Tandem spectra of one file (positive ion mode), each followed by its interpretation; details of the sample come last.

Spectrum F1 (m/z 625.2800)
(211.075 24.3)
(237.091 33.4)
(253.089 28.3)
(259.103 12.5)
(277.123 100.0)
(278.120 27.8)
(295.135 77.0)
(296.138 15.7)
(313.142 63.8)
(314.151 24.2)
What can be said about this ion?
The ion is C38H41O8+. Estimated probability 0.99. Observed at 3.7 min.
Assigned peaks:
313.142 C19H21O4+
295.135 C19H19O3+
277.123 C19H17O2+
253.089 C16H13O3+
237.091 C16H13O2+
211.075 C14H11O2+

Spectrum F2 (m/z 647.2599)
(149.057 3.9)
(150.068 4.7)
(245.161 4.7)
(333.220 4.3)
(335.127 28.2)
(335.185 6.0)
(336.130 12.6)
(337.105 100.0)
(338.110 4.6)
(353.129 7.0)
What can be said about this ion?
The ion is C38H40NaO8+. Another ion of the same compound would help confirm this. Estimated probability 0.96. Observed at 3.7 min.

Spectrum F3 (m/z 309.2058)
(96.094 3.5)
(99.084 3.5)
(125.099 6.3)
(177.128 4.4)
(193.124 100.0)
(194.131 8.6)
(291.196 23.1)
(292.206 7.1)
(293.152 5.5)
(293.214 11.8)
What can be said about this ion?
The ion is C18H29O4+. Estimated probability 1.00. Observed at 5.8 min.
Assigned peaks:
291.196 C18H27O3+
193.124 C12H17O2+
177.128 C12H17O+

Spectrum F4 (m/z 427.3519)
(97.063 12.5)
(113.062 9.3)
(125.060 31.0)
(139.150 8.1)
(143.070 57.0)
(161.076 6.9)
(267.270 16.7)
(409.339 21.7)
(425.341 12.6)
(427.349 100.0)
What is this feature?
Level 4: C24H46N2O4 | [M+H]+. Observed at 8.2 min.
Assigned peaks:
427.349 C24H47N2O4+ precursor
409.339 C24H45N2O3+
267.270 C18H35O+
143.070 C7H11O3+
139.150 C10H19+
125.060 C7H9O2+

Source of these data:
Organism or sample type: Homo sapiens
Acquired on: maXis
Method: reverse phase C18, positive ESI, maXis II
Extract: 80% methanol
Clinical group: deceased
Material: skin swab
Treatment: decomposition of donor body outdoors
Dataset: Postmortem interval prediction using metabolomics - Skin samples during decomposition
